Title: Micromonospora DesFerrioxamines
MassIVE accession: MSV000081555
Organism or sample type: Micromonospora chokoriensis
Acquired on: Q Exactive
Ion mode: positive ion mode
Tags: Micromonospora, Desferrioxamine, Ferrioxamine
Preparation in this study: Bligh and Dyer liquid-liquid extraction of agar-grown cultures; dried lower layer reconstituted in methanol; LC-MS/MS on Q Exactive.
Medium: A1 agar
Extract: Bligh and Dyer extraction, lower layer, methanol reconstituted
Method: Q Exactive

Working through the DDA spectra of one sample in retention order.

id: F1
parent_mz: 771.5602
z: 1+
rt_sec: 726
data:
  84.0808: 7
  161.1285: 7
  183.1129: 5  # C9H15N2O2+
  201.1234: 100  # C9H17N2O3+
  202.1269: 5
  361.2441: 37  # C16H33N4O5+
  375.2602: 6
  385.2444: 5
  401.2397: 27  # C18H33N4O6+
  411.3221: 33
Interpretation: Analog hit: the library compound | CCCCCCCCCCCCCC(=O)N(O)CCCCCNC(=O)CCC(=O)N(O)CCCCCNC(=O)CCC(=O)N(O)CCCCCN | [M+H]+ | delta +42.0106 | +C2H2O. 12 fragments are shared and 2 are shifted. That gives C39H74N6O9 ([M+H]+). Treat the relationship as a lead only.

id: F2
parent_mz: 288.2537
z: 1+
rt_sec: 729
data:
  70.0652: 6  # C4H8N+
  88.0757: 78  # C4H10NO+
  106.0863: 100  # C4H12NO2+
  227.2006: 38  # C14H27O2+
  243.1746: 7
  247.1443: 16
  271.1694: 21
  288.2536: 41  # precursor
Interpretation: Putatively Lauryl diethanolamide (C16H33NO3, [M+H]+): CCCCCCCCCCCC(=O)N(CCO)CCO The spectrum does not place double bonds or branches.

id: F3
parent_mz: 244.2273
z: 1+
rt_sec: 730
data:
  62.0602: 100  # C2H8NO+
  70.0652: 47  # C4H8N+
  95.0855: 8  # C7H11+
  109.1012: 5  # C8H13+
  120.0808: 29
  202.1801: 9  # C11H24NO2+
  217.1334: 13
  226.2165: 5  # C14H28NO+
  227.2005: 28  # C14H27O2+
  244.2269: 36  # precursor
Interpretation: Lipid: NAE 12:0 (C14H29NO2, [M+H]+). Branching and the place of the chain on the backbone are not determined.

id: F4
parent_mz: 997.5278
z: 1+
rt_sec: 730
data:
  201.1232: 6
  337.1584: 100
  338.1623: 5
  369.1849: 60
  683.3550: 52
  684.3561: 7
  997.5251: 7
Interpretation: Unknown.

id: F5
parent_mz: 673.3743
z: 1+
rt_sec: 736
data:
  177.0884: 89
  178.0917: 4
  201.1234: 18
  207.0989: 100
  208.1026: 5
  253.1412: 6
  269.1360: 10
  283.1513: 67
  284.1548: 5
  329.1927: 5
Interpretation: Unknown.

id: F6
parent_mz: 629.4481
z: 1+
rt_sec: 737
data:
  84.0808: 5  # C5H10N+
  165.1023: 4  # C9H13N2O+
  201.1234: 100  # C9H17N2O3+
  202.1270: 5
  219.1340: 10  # C9H19N2O4+
  301.1396: 7  # C13H21N2O6+
  411.3221: 31  # C23H43N2O4+
  412.3253: 5
Interpretation: Ion C32H61N4O8+, likely [M+H]+ of C32H60N4O8; structure open. Estimated probability 0.97.
Ranked candidates for C32H60N4O8 [M+H]+: CC(C)CCCCCCCCCCC(=O)N(O)CCCCCNC(=O)CCC(=O)N(O)CCCCCNC(=O)CCC(=O)O (14%) | CCCCCCCCCCCCCC(=O)N(O)CCCCCNC(=O)CCC(=O)N(O)CCCCCNC(=O)CCC(=O)O (in silico) (5%) | none of these (81%)

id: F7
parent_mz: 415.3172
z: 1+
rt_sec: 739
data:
  84.0808: 100  # C5H10N+
  100.0393: 8  # C4H6NO2+
  102.0913: 17  # C5H12NO+
  119.1179: 8  # C5H15N2O+
  154.0863: 9  # C8H12NO2+
  165.1023: 8  # C9H13N2O+
  201.1233: 86  # C9H17N2O3+
  219.1339: 91  # C9H19N2O4+
  397.3068: 9  # C22H41N2O4+
  415.3186: 11  # precursor
Interpretation: Best ion formula, uncertain: C22H43N2O5+. Estimated probability 0.73.

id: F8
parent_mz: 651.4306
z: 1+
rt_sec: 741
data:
  201.1237: 4  # C9H17N2O3+
  323.2048: 6
  351.2985: 7  # C19H40N2NaO2+
  423.2217: 9  # C18H32N4NaO6+
  424.2302: 4  # C20H35NNaO7+
  451.3144: 21
  452.3186: 3
  551.4140: 34
  552.4186: 5
  651.4299: 100  # precursor
Interpretation: Ion C32H60N4NaO8+, likely [M+Na]+ of C32H60N4O8; structure open. Likely class: Fatty Acyls. Estimated probability 0.97.
Ranked candidates for C32H60N4O8 [M+Na]+: CC(C)CCCCCCCCCCC(=O)N(O)CCCCCNC(=O)CCC(=O)N(O)CCCCCNC(=O)CCC(=O)O (22%) | CCCCCCCCCCCCCC(=O)N(O)CCCCCNC(=O)CCC(=O)N(O)CCCCCNC(=O)CCC(=O)O (in silico) (5%) | none of these (73%)

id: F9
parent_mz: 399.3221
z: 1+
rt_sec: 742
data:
  84.0808: 19  # C5H10N+
  86.0964: 23  # C5H12N+
  168.1019: 13  # C9H14NO2+
  185.1284: 98  # C9H17N2O2+
  201.1233: 24  # C9H17N2O3+
  203.1390: 23  # C9H19N2O3+
  282.2790: 74  # C18H36NO+
  299.3055: 22  # C18H39N2O+
  381.3110: 100  # C22H41N2O3+
  382.3145: 15
Interpretation: Ion C22H43N2O4+, likely [M+H]+ of C22H42N2O4; structure open. Estimated probability 0.97.

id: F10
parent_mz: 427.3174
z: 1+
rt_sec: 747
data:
  84.0807: 90  # C5H10N+
  100.0392: 9  # C4H6NO2+
  102.0913: 20  # C5H12NO+
  119.1179: 8  # C5H15N2O+
  154.0863: 9  # C8H12NO2+
  165.1022: 10  # C9H13N2O+
  201.1232: 100  # C9H17N2O3+
  202.1265: 20
  219.1338: 93  # C9H19N2O4+
  427.3214: 17  # precursor
Interpretation: Best ion formula, uncertain: C23H43N2O5+. Estimated probability 0.57.

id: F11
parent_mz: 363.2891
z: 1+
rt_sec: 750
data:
  95.0855: 35  # C7H11+
  107.0855: 41  # C8H11+
  109.1012: 33  # C8H13+
  121.1012: 24  # C9H13+
  149.1325: 72  # C11H17+
  167.1431: 33  # C11H19O+
  173.1325: 45  # C13H17+
  191.1430: 72  # C13H19O+
  209.1536: 100  # C13H21O2+
  345.2779: 17  # C23H37O2+
Interpretation: Best ion formula, uncertain: C23H39O3+. Estimated probability 0.87.

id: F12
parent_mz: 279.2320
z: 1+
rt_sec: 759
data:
  67.0543: 32  # C5H7+
  81.0699: 53  # C6H9+
  95.0855: 53  # C7H11+
  109.1012: 25  # C8H13+
  123.1168: 21  # C9H15+
  137.1325: 18  # C10H17+
  173.1325: 12
  209.1536: 8  # C13H21O2+
  261.2212: 9  # C18H29O+
  279.2318: 100  # precursor
Interpretation: The ion is C18H31O2+. Estimated probability 1.00.

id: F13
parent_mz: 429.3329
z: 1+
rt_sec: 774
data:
  84.0807: 100  # C5H10N+
  100.0392: 7  # C4H6NO2+
  102.0913: 15  # C5H12NO+
  119.1179: 8  # C5H15N2O+
  154.0862: 9  # C8H12NO2+
  165.1023: 8  # C9H13N2O+
  201.1233: 88  # C9H17N2O3+
  219.1338: 90  # C9H19N2O4+
  411.3216: 10  # C23H43N2O4+
  429.3334: 10  # precursor
Interpretation: Ion C23H45N2O5+; neutral C23H44N2O5, RDBE 3; structure open.

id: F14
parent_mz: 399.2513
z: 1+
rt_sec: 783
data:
  55.0545: 11  # C4H7+
  57.0701: 26  # C4H9+ (piece *CCCC)
  83.0855: 17  # C6H11+
  98.9841: 11  # H4O4P+
  101.0961: 19  # C6H13O+ (piece *CCOCCCC)
  143.0104: 20  # C2H8O5P+
  199.0729: 100  # C6H16O5P+
  299.1616: 36  # C12H28O6P+ (piece *OP(=O)(OCCOCCCC)OCCOCCCC)
  381.3134: 10
  399.2469: 48  # precursor
Interpretation: Tri(butoxyethyl)phosphate, CCCCOCCOP(=O)(OCCOCCCC)OCCOCCCC; C18H39O7P, [M+H]+. No standard was run. Estimated probability 0.94.
Ranked candidates for C18H39O7P [M+H]+: Tri(butoxyethyl)phosphate, CCCCOCCOP(=O)(OCCOCCCC)OCCOCCCC (94%) | none of these (6%)

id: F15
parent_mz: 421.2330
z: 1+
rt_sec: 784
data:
  146.9817: 16  # C2H5NaO4P+
  203.0441: 3  # C6H13NaO4P+
  221.0548: 6  # C6H15NaO5P+
  321.1432: 34  # C12H27NaO6P+
  322.1469: 3
  421.2326: 100  # precursor
Interpretation: Ion C18H39NaO7P+, likely [M+Na]+ of C18H39O7P; structure open. Estimated probability 0.99.
Ranked candidates for C18H39O7P [M+Na]+: Tri(butoxyethyl)phosphate, CCCCOCCOP(=O)(OCCOCCCC)OCCOCCCC (10%) | none of these (90%)

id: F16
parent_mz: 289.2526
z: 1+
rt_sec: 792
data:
  95.0855: 6  # C7H11+
  109.1012: 6  # C8H13+
  121.1011: 5  # C9H13+
  123.1168: 6  # C9H15+
  135.1167: 5  # C10H15+
  149.1325: 5  # C11H17+
  161.1324: 4  # C12H17+
  163.1481: 7  # C12H19+
  271.2419: 12  # C20H31+
  289.2523: 100  # precursor
Interpretation: The ion is C20H33O+. Estimated probability 1.00.

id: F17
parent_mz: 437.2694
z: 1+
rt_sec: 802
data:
  205.0860: 64  # C12H13O3+
  233.1900: 100  # C16H25O+
  234.1934: 7
  437.2686: 27  # precursor
Interpretation: The ion is C28H37O4+. Estimated probability 0.91.

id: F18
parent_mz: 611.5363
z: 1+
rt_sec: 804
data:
  70.0652: 23  # C4H8N+
  115.0866: 100  # C5H11N2O+
  333.2892: 5  # C21H37N2O+
  337.2842: 20  # C20H37N2O2+
  351.2999: 38  # C21H39N2O2+
  352.2840: 7  # C21H38NO3+
  355.2948: 14  # C20H39N2O3+
  357.3104: 4  # C20H41N2O3+
  369.3106: 23  # C21H41N2O3+
  611.5348: 10  # precursor
Interpretation: Ion C36H71N2O5+, likely [M+H]+ of C36H70N2O5; structure open. Estimated probability 0.96.
Ranked candidates for C36H70N2O5 [M+H]+: CCCCCCCCCCCCCC(CC(=O)NC(CCCN)C(=O)O)OC(=O)CCCCCCCCCCCC(C)C (in silico) (8%) | CCCCCCCCCCCCCCC(=O)OC(CCCCCCCCCCCCC)CC(=O)NC(CCCN)C(=O)O (in silico) (3%) | CC(C)CCCCCCCCCCCC(=O)OC(CCCCCCCCCCC(C)C)CC(=O)NC(CCCN)C(=O)O (in silico) (3%) | none of these (86%)

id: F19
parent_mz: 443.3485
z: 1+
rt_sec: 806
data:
  84.0807: 100  # C5H10N+
  100.0392: 8  # C4H6NO2+
  102.0913: 16  # C5H12NO+
  119.1179: 8  # C5H15N2O+
  154.0861: 9  # C8H12NO2+
  165.1022: 9  # C9H13N2O+
  201.1232: 95  # C9H17N2O3+
  219.1338: 95  # C9H19N2O4+
  425.3373: 9  # C24H45N2O4+
  443.3487: 10  # precursor
Interpretation: Ion C24H47N2O5+, likely [M+H]+ of C24H46N2O5; structure open. Estimated probability 0.71.

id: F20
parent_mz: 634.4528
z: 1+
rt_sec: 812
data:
  71.0856: 15  # C5H11+ (piece *CCCCC)
  87.0440: 24  # C4H7O2+
  89.0596: 100  # C4H9O2+ (piece *CCOCCO)
  121.0647: 17  # C8H9O+
  133.0859: 87  # C6H13O3+ (piece *CCOCCOCCO)
  137.0685: 17
  165.0909: 19  # C10H13O2+
  177.1121: 16  # C8H17O4+ (piece *CCOCCOCCOCCO)
  247.2054: 29  # C17H27O+ (piece *CCOc1ccc(CCCCCCCCC)cc1)
  291.2316: 55  # C19H31O2+ (piece *CCOCCOc1ccc(CCCCCCCCC)cc1)
Interpretation: Neutral formula C33H60O10 ([M+NH4]+); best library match Nonoxynol-9, SMILES CCCCCCCCCc1ccc(OCCOCCOCCOCCOCCOCCOCCOCCOCCO)cc1.
